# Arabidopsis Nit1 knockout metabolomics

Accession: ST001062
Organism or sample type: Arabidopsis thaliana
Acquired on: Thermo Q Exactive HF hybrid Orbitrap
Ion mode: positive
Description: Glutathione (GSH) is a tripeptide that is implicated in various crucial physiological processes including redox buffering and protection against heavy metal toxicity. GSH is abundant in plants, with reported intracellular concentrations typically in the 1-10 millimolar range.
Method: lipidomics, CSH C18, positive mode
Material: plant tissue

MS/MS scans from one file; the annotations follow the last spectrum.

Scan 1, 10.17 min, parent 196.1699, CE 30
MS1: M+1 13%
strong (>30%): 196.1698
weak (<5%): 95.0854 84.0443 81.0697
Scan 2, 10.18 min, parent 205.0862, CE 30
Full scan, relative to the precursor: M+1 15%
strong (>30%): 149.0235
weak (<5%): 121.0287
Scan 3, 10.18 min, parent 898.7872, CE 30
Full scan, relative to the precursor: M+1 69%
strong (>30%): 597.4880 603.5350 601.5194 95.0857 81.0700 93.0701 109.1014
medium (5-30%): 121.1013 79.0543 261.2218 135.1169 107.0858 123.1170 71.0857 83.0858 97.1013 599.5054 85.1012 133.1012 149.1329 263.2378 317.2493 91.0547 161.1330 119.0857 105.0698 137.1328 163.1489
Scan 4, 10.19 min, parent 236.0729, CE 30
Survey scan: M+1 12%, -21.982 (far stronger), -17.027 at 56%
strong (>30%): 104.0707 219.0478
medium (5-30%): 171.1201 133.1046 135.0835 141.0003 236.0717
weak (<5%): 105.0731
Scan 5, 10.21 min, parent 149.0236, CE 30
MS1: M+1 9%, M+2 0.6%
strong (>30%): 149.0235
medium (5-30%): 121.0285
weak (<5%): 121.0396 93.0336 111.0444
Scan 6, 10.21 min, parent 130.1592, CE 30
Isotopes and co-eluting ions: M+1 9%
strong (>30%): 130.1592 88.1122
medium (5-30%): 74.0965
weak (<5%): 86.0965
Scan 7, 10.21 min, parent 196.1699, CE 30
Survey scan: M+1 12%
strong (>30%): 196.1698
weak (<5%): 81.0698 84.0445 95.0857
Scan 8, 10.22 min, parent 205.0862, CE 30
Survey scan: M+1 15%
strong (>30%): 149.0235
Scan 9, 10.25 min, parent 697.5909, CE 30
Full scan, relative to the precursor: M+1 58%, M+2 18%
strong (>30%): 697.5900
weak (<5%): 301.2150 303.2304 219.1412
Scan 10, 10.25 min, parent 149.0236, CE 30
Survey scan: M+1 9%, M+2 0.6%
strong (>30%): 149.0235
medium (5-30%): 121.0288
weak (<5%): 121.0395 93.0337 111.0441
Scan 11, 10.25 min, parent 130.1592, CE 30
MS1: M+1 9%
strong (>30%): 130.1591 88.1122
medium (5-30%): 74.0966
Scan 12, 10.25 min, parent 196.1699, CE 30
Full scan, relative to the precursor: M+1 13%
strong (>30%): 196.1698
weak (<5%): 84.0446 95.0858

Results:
1 (196.1699): Main product ions: 95.0854 C7H11+, 84.0443 C4H6NO+, 81.0697 C6H9+. Composition C12H22NO+; not identified further.
2 (205.0862): Composition C12H13O3+; not identified further.
Ranked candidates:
- 4-acetyl-2-prop-2-enoxybenzaldehyde, C=CCOc1cc(C(C)=O)ccc1C=O as [M+H]+: 0.06
- Monobutyl phthalate, CCCCOC(=O)c1ccccc1C(=O)O as [M+H-H2O]+: 0.04
- something else: 0.90
3 (898.7872): Fragments: 603.5350 C39H71O4+, 601.5194 C39H69O4+, 597.4880 C39H65O4+, 95.0857 C7H11+. triacylglycerol; TG 54:5; C57H100O6; [M+NH4]+.
4 (236.0729): Not annotated.
5 (149.0236): Composition C8H5O3+; not identified further.
6 (130.1592): Peaks explained: 88.1122 C5H14N+, 74.0965 C4H12N+. Composition C8H20N+; not identified further.
7 (196.1699): Fragments: 84.0445 C4H6NO+, 81.0698 C6H9+. Composition C12H22NO+; not identified further.
8 (205.0862): Composition C12H13O3+; not identified further.
Ranked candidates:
- 4-acetyl-2-prop-2-enoxybenzaldehyde, C=CCOc1cc(C(C)=O)ccc1C=O as [M+H]+: 0.06
- Monobutyl phthalate, CCCCOC(=O)c1ccccc1C(=O)O as [M+H-H2O]+: 0.04
- something else: 0.90
9 (697.5909): Likely formula C47H78O2 ([M+Na]+, ion C47H78NaO2+). Another ion of the same compound would help confirm this.
10 (149.0236): Assigned ions: 121.0288 C7H5O2+, 93.0337 C6H5O+. Composition C8H5O3+; not identified further.
11 (130.1592): Composition C8H20N+; not identified further.
12 (196.1699): Main product ions: 95.0858 C7H11+, 84.0446 C4H6NO+. Composition C12H22NO+; not identified further.
